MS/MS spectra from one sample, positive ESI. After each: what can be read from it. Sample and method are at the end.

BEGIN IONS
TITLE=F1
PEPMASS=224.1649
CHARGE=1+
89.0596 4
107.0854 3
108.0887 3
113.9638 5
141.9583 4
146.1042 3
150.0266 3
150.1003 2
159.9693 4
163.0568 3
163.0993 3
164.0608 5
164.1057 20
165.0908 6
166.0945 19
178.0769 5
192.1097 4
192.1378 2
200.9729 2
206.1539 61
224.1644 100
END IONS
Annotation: The ion is C13H22NO2+. Confidence 0.91. RT 484 s.
Peak assignments: 107.0854: C8H11+ | 165.0908: C10H13O2+ (loss of C3H9N) | 192.1378: C12H18NO+ (loss of CH4O) | 206.1539: C13H20NO+ (loss of H2O) | 224.1644: precursor

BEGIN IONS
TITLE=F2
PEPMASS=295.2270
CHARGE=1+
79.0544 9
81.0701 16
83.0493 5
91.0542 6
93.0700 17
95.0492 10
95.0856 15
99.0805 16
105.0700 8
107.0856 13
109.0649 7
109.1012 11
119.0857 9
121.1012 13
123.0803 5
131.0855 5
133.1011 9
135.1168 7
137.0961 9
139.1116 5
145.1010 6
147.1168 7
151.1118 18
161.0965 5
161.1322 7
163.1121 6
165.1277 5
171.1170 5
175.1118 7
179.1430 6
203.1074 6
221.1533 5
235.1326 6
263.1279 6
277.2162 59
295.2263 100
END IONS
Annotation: The ion is C18H31O3+. Confidence 1.00. RT 487 s.
Peak assignments: 79.0544: C6H7+ | 81.0701: C6H9+ | 83.0493: C5H7O+ | 91.0542: C7H7+ | 93.0700: C7H9+ | 95.0492: C6H7O+ | 95.0856: C7H11+ | 99.0805: C6H11O+ | 105.0700: C8H9+ | 107.0856: C8H11+ | 109.0649: C7H9O+ | 109.1012: C8H13+ | 119.0857: C9H11+ | 121.1012: C9H13+ | 123.0803: C8H11O+ | 131.0855: C10H11+ | 133.1011: C10H13+ | 135.1168: C10H15+ | 137.0961: C9H13O+ | 139.1116: C9H15O+ | 145.1010: C11H13+ | 147.1168: C11H15+ | 151.1118: C10H15O+ | 161.0965: C11H13O+ | 161.1322: C12H17+ | 163.1121: C11H15O+ | 165.1277: C11H17O+ | 179.1430: C12H19O+ | 221.1533: C14H21O2+ (loss of C4H10O) | 277.2162: C18H29O2+ (loss of H2O) | 295.2263: precursor

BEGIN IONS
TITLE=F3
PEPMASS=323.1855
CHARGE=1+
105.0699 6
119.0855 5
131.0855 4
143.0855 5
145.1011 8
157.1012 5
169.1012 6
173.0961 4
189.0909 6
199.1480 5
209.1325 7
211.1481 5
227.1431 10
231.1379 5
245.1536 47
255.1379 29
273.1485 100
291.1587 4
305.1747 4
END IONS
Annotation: Likely formula C18H26O5 ([M+H]+, ion C18H27O5+). Confidence 0.90. RT 488 s.
Peak assignments: 105.0699: C8H9+ | 119.0855: C9H11+ | 131.0855: C10H11+ | 143.0855: C11H11+ | 145.1011: C11H13+ | 157.1012: C12H13+ | 169.1012: C13H13+ | 173.0961: C12H13O+ | 189.0909: C12H13O2+ | 199.1480: C15H19+ | 209.1325: C16H17+ | 211.1481: C16H19+ | 227.1431: C16H19O+ (loss of C2H8O4) | 231.1379: C15H19O2+ (loss of C3H8O3) | 245.1536: C16H21O2+ (loss of C2H6O3) | 255.1379: C17H19O2+ (loss of CH8O3) | 273.1485: C17H21O3+ (loss of CH6O2) | 291.1587: C17H23O4+ (loss of CH4O) | 305.1747: C18H25O4+ (loss of H2O)

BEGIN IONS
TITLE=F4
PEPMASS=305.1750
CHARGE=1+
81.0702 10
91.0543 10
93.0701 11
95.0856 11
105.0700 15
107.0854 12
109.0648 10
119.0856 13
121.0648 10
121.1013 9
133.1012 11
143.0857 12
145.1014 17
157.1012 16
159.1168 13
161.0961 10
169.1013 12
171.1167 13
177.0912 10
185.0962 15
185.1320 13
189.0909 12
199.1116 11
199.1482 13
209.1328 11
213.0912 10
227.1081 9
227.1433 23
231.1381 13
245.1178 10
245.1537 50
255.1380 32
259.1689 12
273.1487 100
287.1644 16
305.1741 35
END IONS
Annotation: The ion is C18H25O4+. Confidence 1.00. RT 489 s.
Peak assignments: 81.0702: C6H9+ | 91.0543: C7H7+ | 93.0701: C7H9+ | 95.0856: C7H11+ | 105.0700: C8H9+ | 107.0854: C8H11+ | 109.0648: C7H9O+ | 119.0856: C9H11+ | 121.0648: C8H9O+ | 121.1013: C9H13+ | 133.1012: C10H13+ | 143.0857: C11H11+ | 145.1014: C11H13+ | 157.1012: C12H13+ | 159.1168: C12H15+ | 161.0961: C11H13O+ | 169.1013: C13H13+ | 171.1167: C13H15+ | 177.0912: C11H13O2+ | 185.0962: C13H13O+ | 185.1320: C14H17+ | 189.0909: C12H13O2+ | 199.1116: C14H15O+ | 199.1482: C15H19+ | 209.1328: C16H17+ (loss of C2H8O4) | 227.1433: C16H19O+ (loss of C2H6O3) | 231.1381: C15H19O2+ (loss of C3H6O2) | 245.1178: C15H17O3+ (loss of C3H8O) | 245.1537: C16H21O2+ (loss of C2H4O2) | 255.1380: C17H19O2+ (loss of CH6O2) | 259.1689: C17H23O2+ (loss of CH2O2) | 273.1487: C17H21O3+ (loss of CH4O) | 287.1644: C18H23O3+ (loss of H2O) | 305.1741: precursor

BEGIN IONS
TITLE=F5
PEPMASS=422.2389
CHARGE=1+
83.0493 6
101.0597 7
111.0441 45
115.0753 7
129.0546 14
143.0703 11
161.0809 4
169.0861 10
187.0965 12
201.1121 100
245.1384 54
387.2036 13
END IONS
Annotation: Likely formula C19H32O9 ([M+NH4]+, ion C19H36NO9+). Confidence 0.98. RT 489 s.
Peak assignments: 83.0493: C5H7O+ | 101.0597: C5H9O2+ | 111.0441: C6H7O2+ | 115.0753: C6H11O2+ | 129.0546: C6H9O3+ | 143.0703: C7H11O3+ | 161.0809: C7H13O4+ | 169.0861: C9H13O3+ | 187.0965: C9H15O4+ | 201.1121: C10H17O4+ | 245.1384: C12H21O5+

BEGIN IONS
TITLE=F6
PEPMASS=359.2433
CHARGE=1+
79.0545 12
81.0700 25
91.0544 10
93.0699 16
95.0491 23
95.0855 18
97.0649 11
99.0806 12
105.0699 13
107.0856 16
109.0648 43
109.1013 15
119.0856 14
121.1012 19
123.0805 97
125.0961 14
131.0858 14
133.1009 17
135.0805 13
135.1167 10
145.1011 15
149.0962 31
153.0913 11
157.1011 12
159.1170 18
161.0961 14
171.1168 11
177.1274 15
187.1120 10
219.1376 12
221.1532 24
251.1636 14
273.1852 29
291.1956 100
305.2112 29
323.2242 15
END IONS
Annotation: Likely formula C19H34O6 ([M+H]+, ion C19H35O6+). Likely class: Fatty Acyls. Confidence 0.97. RT 490 s.
Peak assignments: 79.0545: C6H7+ | 81.0700: C6H9+ | 91.0544: C7H7+ | 93.0699: C7H9+ | 95.0491: C6H7O+ | 95.0855: C7H11+ | 97.0649: C6H9O+ | 99.0806: C6H11O+ | 105.0699: C8H9+ | 107.0856: C8H11+ | 109.0648: C7H9O+ | 109.1013: C8H13+ | 119.0856: C9H11+ | 121.1012: C9H13+ | 123.0805: C8H11O+ | 125.0961: C8H13O+ | 131.0858: C10H11+ | 133.1009: C10H13+ | 135.0805: C9H11O+ | 135.1167: C10H15+ | 145.1011: C11H13+ | 149.0962: C10H13O+ | 153.0913: C9H13O2+ | 157.1011: C12H13+ | 159.1170: C12H15+ | 161.0961: C11H13O+ | 171.1168: C13H15+ | 177.1274: C12H17O+ | 187.1120: C13H15O+ | 273.1852: C18H25O2+ (loss of CH10O4) | 291.1956: C18H27O3+ (loss of CH8O3) | 305.2112: C19H29O3+ (loss of 3 H2O)

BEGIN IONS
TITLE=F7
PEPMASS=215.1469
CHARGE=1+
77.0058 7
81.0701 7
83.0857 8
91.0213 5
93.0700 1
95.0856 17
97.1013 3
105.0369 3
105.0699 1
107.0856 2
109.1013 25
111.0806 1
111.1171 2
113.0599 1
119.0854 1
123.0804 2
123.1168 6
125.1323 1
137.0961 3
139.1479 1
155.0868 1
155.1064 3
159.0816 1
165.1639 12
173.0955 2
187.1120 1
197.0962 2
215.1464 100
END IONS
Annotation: Likely formula C12H22OS ([M+H]+, ion C12H23OS+). Confidence 0.90. RT 491 s.
Peak assignments: 77.0058: C2H5OS+ | 81.0701: C6H9+ | 83.0857: C6H11+ | 91.0213: C3H7OS+ | 93.0700: C7H9+ | 95.0856: C7H11+ | 97.1013: C7H13+ | 105.0369: C4H9OS+ | 105.0699: C8H9+ | 107.0856: C8H11+ | 109.1013: C8H13+ | 111.0806: C7H11O+ | 111.1171: C8H15+ | 119.0854: C9H11+ (loss of C3H12OS) | 123.0804: C8H11O+ (loss of C4H12S) | 123.1168: C9H15+ (loss of C3H8OS) | 125.1323: C9H17+ (loss of C3H6OS) | 137.0961: C9H13O+ (loss of C3H10S) | 139.1479: C10H19+ (loss of C2H4OS) | 165.1639: C12H21+ (loss of H2OS) | 215.1464: precursor

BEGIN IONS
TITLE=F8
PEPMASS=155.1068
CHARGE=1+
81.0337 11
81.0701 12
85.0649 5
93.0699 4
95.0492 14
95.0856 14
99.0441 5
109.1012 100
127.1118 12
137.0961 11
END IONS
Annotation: The ion is C9H15O2+. Confidence 1.00. RT 492 s.
Peak assignments: 81.0337: C5H5O+ (loss of C4H10O) | 81.0701: C6H9+ (loss of C3H6O2) | 85.0649: C5H9O+ (loss of C4H6O) | 93.0699: C7H9+ (loss of C2H6O2) | 95.0492: C6H7O+ (loss of C3H8O) | 95.0856: C7H11+ (loss of C2H4O2) | 99.0441: C5H7O2+ (loss of C4H8) | 109.1012: C8H13+ (loss of CH2O2) | 127.1118: C8H15O+ (loss of CO) | 137.0961: C9H13O+ (loss of H2O)

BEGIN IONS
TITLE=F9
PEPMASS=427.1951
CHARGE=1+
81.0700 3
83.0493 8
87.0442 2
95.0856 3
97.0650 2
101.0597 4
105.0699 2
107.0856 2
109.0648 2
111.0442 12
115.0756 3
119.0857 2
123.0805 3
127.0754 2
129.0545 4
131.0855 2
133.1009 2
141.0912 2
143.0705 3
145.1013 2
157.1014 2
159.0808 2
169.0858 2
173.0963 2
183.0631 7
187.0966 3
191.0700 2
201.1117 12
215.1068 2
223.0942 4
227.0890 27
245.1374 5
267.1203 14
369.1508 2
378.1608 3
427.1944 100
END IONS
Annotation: Likely formula C19H32O9 ([M+Na]+, ion C19H32NaO9+). Confidence 0.93. RT 492 s.
Peak assignments: 81.0700: C6H9+ | 83.0493: C5H7O+ | 87.0442: C4H7O2+ | 95.0856: C7H11+ | 97.0650: C6H9O+ | 101.0597: C5H9O2+ | 105.0699: C8H9+ | 107.0856: C8H11+ | 109.0648: C7H9O+ | 111.0442: C6H7O2+ | 115.0756: C6H11O2+ | 119.0857: C9H11+ | 123.0805: C8H11O+ | 127.0754: C7H11O2+ | 129.0545: C6H9O3+ | 131.0855: C10H11+ | 133.1009: C10H13+ | 141.0912: C8H13O2+ | 143.0705: C7H11O3+ | 145.1013: C11H13+ | 157.1014: C12H13+ | 159.0808: C11H11O+ | 169.0858: C9H13O3+ | 173.0963: C12H13O+ | 183.0631: C7H12NaO4+ | 187.0966: C9H15O4+ | 191.0700: C11H11O3+ | 201.1117: C10H17O4+ | 215.1068: C14H15O2+ | 223.0942: C10H16NaO4+ | 227.0890: C9H16NaO5+ | 267.1203: C12H20NaO5+ | 427.1944: precursor

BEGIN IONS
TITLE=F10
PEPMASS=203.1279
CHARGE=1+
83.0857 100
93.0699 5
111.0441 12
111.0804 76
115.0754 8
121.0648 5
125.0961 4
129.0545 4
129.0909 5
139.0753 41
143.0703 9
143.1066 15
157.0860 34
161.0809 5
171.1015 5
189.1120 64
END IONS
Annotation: Likely formula C10H18O4 ([M+H]+, ion C10H19O4+). Likely class: Fatty Acyls. Confidence 0.98. RT 494 s.
Chance of each structure for C10H18O4 [M+H]+: 8-ethoxy-8-oxooctanoic acid, CCOC(=O)CCCCCCC(=O)O, p=18% | Dimethyl suberate, COC(=O)CCCCCCC(=O)OC, p=13% | Sebacic acid, O=C(O)CCCCCCCCC(=O)O, p=9% | COC(=O)CCCCCCCC(=O)O, p=8% | none of these, p=52%
Peak assignments: 83.0857: C6H11+ | 93.0699: C7H9+ | 111.0441: C6H7O2+ (loss of C4H12O2) | 111.0804: C7H11O+ (loss of C3H8O3) | 115.0754: C6H11O2+ (loss of C4H8O2) | 121.0648: C8H9O+ (loss of C2H10O3) | 125.0961: C8H13O+ (loss of C2H6O3) | 129.0545: C6H9O3+ (loss of C4H10O) | 129.0909: C7H13O2+ (loss of C3H6O2) | 139.0753: C8H11O2+ (loss of C2H8O2) | 143.0703: C7H11O3+ (loss of C3H8O) | 143.1066: C8H15O2+ (loss of C2H4O2) | 157.0860: C8H13O3+ (loss of C2H6O) | 161.0809: C7H13O4+ (loss of C3H6) | 171.1015: C9H15O3+ (loss of CH4O) | 189.1120: C9H17O4+ (loss of CH2)

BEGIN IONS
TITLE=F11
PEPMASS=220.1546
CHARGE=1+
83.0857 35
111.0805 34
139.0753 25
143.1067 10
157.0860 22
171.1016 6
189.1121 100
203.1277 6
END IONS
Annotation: Likely formula C10H18O4 ([M+NH4]+, ion C10H22NO4+). Likely class: Fatty Acyls. Confidence 0.99. RT 495 s.
Chance of each structure for C10H18O4 [M+NH4]+: Dimethyl suberate, COC(=O)CCCCCCC(=O)OC, p=43% | COC(=O)CCCCCCCC(=O)O, p=4% | Sebacic acid, O=C(O)CCCCCCCCC(=O)O, p=3% | none of these, p=50%
Peak assignments: 83.0857: C6H11+ | 111.0805: C7H11O+ | 139.0753: C8H11O2+ (loss of C2H11NO2) | 143.1067: C8H15O2+ (loss of C2H7NO2) | 157.0860: C8H13O3+ (loss of C2H9NO) | 171.1016: C9H15O3+ (loss of CH7NO) | 189.1121: C9H17O4+ (loss of CH5N) | 203.1277: C10H19O4+ (loss of NH3)

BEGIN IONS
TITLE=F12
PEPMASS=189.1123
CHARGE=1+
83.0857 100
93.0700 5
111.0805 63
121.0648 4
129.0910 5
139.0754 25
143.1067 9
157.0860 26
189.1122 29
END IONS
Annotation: The ion is C9H17O4+. Confidence 1.00. May be an in-source fragment of F10. RT 495 s.
Peak assignments: 83.0857: C6H11+ | 93.0700: C7H9+ (loss of C2H8O4) | 111.0805: C7H11O+ (loss of C2H6O3) | 121.0648: C8H9O+ (loss of CH8O3) | 129.0910: C7H13O2+ (loss of C2H4O2) | 139.0754: C8H11O2+ (loss of CH6O2) | 143.1067: C8H15O2+ (loss of CH2O2) | 157.0860: C8H13O3+ (loss of CH4O) | 189.1122: precursor

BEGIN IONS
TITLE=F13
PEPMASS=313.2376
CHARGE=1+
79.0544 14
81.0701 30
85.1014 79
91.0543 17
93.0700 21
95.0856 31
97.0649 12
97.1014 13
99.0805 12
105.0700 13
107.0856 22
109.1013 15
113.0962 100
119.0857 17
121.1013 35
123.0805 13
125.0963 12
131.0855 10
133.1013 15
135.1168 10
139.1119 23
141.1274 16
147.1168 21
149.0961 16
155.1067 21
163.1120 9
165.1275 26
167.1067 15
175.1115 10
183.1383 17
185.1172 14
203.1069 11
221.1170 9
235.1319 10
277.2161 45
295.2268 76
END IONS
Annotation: The ion is C18H33O4+. Confidence 0.99. RT 495 s.
Peak assignments: 79.0544: C6H7+ | 81.0701: C6H9+ | 85.1014: C6H13+ | 91.0543: C7H7+ | 93.0700: C7H9+ | 95.0856: C7H11+ | 97.0649: C6H9O+ | 97.1014: C7H13+ | 99.0805: C6H11O+ | 105.0700: C8H9+ | 107.0856: C8H11+ | 109.1013: C8H13+ | 113.0962: C7H13O+ | 119.0857: C9H11+ | 121.1013: C9H13+ | 123.0805: C8H11O+ | 125.0963: C8H13O+ | 131.0855: C10H11+ | 133.1013: C10H13+ | 135.1168: C10H15+ | 139.1119: C9H15O+ | 141.1274: C9H17O+ | 147.1168: C11H15+ | 149.0961: C10H13O+ | 155.1067: C9H15O2+ | 163.1120: C11H15O+ | 165.1275: C11H17O+ | 167.1067: C10H15O2+ | 183.1383: C11H19O2+ | 185.1172: C10H17O3+ | 277.2161: C18H29O2+ (loss of 2 H2O) | 295.2268: C18H31O3+ (loss of H2O)

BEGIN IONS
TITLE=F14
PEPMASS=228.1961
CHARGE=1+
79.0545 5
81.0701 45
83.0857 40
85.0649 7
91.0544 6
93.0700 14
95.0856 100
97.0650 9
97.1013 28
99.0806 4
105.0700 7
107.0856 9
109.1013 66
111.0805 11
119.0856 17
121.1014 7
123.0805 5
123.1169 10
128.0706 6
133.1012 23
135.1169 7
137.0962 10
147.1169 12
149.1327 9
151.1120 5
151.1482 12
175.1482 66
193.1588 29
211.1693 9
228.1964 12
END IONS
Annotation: The ion is C13H26NO2+. Likely class: Fatty Acyls. Confidence 1.00. RT 497 s.
Peak assignments: 79.0545: C6H7+ | 81.0701: C6H9+ | 83.0857: C6H11+ | 85.0649: C5H9O+ | 91.0544: C7H7+ | 93.0700: C7H9+ | 95.0856: C7H11+ | 97.0650: C6H9O+ | 97.1013: C7H13+ | 99.0806: C6H11O+ | 105.0700: C8H9+ | 107.0856: C8H11+ | 109.1013: C8H13+ | 111.0805: C7H11O+ | 119.0856: C9H11+ | 121.1014: C9H13+ | 123.0805: C8H11O+ | 123.1169: C9H15+ | 128.0706: C6H10NO2+ | 133.1012: C10H13+ (loss of C3H13NO2) | 135.1169: C10H15+ (loss of C3H11NO2) | 147.1169: C11H15+ (loss of C2H11NO2) | 149.1327: C11H17+ (loss of C2H9NO2) | 151.1120: C10H15O+ (loss of C3H11NO) | 151.1482: C11H19+ (loss of C2H7NO2) | 175.1482: C13H19+ (loss of 2 H2O + NH3) | 193.1588: C13H21O+ (loss of H2O + NH3) | 211.1693: C13H23O2+ (loss of NH3) | 228.1964: precursor

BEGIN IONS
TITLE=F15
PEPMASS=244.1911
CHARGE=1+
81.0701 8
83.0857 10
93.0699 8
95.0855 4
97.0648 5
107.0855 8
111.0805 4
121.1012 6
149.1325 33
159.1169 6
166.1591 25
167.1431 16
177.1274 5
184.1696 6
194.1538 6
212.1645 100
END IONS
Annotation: Likely formula C13H25NO3 ([M+H]+, ion C13H26NO3+). Likely class: Fatty Acyls. Confidence 1.00. RT 497 s.
Peak assignments: 81.0701: C6H9+ | 83.0857: C6H11+ | 93.0699: C7H9+ | 95.0855: C7H11+ | 97.0648: C6H9O+ | 107.0855: C8H11+ | 111.0805: C7H11O+ | 121.1012: C9H13+ | 149.1325: C11H17+ (loss of C2H9NO3) | 159.1169: C12H15+ (loss of CH11NO3) | 166.1591: C11H20N+ (loss of C2H6O3) | 167.1431: C11H19O+ (loss of C2H7NO2) | 177.1274: C12H17O+ (loss of CH9NO2) | 184.1696: C11H22NO+ (loss of C2H4O2) | 194.1538: C12H20NO+ (loss of CH6O2) | 212.1645: C12H22NO2+ (loss of CH4O)

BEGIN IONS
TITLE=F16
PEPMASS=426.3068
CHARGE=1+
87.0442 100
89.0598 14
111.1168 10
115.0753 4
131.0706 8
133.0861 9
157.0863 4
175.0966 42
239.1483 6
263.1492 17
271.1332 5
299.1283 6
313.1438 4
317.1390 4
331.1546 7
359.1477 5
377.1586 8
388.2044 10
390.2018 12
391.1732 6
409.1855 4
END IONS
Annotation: Likely formula C20H40O8 ([M+NH4]+, ion C20H44NO8+). Confidence 0.93. RT 498 s.
Peak assignments: 87.0442: C4H7O2+ | 89.0598: C4H9O2+ | 111.1168: C8H15+ | 115.0753: C6H11O2+ | 131.0706: C6H11O3+ | 133.0861: C6H13O3+ | 157.0863: C8H13O3+ | 175.0966: C8H15O4+ | 239.1483: C10H23O6+

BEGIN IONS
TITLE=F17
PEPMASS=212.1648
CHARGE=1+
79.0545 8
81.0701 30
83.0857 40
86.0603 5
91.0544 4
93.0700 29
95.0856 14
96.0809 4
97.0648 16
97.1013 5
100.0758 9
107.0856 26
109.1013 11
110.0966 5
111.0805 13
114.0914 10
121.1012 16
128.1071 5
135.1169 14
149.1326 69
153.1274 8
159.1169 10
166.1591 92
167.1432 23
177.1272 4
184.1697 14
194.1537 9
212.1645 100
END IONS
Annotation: The ion is C12H22NO2+. Confidence 1.00. RT 499 s.
Peak assignments: 79.0545: C6H7+ | 81.0701: C6H9+ | 83.0857: C6H11+ | 86.0603: C4H8NO+ | 91.0544: C7H7+ | 93.0700: C7H9+ | 95.0856: C7H11+ | 96.0809: C6H10N+ | 97.0648: C6H9O+ | 97.1013: C7H13+ | 100.0758: C5H10NO+ | 107.0856: C8H11+ | 109.1013: C8H13+ | 110.0966: C7H12N+ | 111.0805: C7H11O+ | 114.0914: C6H12NO+ (loss of C6H10O) | 121.1012: C9H13+ (loss of C3H9NO2) | 128.1071: C7H14NO+ (loss of C5H8O) | 135.1169: C10H15+ (loss of C2H7NO2) | 149.1326: C11H17+ (loss of CH5NO2) | 153.1274: C10H17O+ (loss of C2H5NO) | 159.1169: C12H15+ (loss of 2 H2O + NH3) | 166.1591: C11H20N+ (loss of CH2O2) | 167.1432: C11H19O+ (loss of CH3NO) | 177.1272: C12H17O+ (loss of H2O + NH3) | 184.1697: C11H22NO+ (loss of CO) | 194.1537: C12H20NO+ (loss of H2O) | 212.1645: precursor

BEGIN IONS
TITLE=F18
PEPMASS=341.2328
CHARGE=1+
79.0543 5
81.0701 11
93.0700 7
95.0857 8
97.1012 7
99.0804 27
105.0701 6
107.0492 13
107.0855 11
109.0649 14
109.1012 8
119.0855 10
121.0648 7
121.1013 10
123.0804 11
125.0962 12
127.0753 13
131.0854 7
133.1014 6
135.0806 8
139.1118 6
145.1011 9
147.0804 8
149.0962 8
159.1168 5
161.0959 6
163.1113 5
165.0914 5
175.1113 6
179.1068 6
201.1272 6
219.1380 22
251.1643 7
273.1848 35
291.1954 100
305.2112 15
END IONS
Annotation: Likely formula C19H32O5 ([M+H]+, ion C19H33O5+). Confidence 0.96. RT 500 s.
Peak assignments: 79.0543: C6H7+ | 81.0701: C6H9+ | 93.0700: C7H9+ | 95.0857: C7H11+ | 97.1012: C7H13+ | 99.0804: C6H11O+ | 105.0701: C8H9+ | 107.0492: C7H7O+ | 107.0855: C8H11+ | 109.0649: C7H9O+ | 109.1012: C8H13+ | 119.0855: C9H11+ | 121.0648: C8H9O+ | 121.1013: C9H13+ | 123.0804: C8H11O+ | 125.0962: C8H13O+ | 127.0753: C7H11O2+ | 131.0854: C10H11+ | 133.1014: C10H13+ | 135.0806: C9H11O+ | 139.1118: C9H15O+ | 145.1011: C11H13+ | 147.0804: C10H11O+ | 149.0962: C10H13O+ | 159.1168: C12H15+ | 161.0959: C11H13O+ | 163.1113: C11H15O+ | 165.0914: C10H13O2+ | 175.1113: C12H15O+ | 179.1068: C11H15O2+ | 251.1643: C15H23O3+ (loss of C4H10O2) | 273.1848: C18H25O2+ (loss of CH8O3) | 291.1954: C18H27O3+ (loss of CH6O2) | 305.2112: C19H29O3+ (loss of 2 H2O)

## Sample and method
Source given for the study: environmental samples
MS platform: Q Exactive
Study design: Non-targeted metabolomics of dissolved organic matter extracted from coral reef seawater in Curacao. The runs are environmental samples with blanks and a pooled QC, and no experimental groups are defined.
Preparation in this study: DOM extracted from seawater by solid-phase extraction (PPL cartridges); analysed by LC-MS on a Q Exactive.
Run details: setting: coral reef; method: Q Exactive LC-MS; material: coral reef seawater dissolved organic matter; extract: solid-phase extraction (PPL)
Data set: DOM - Curacao Coral Reef
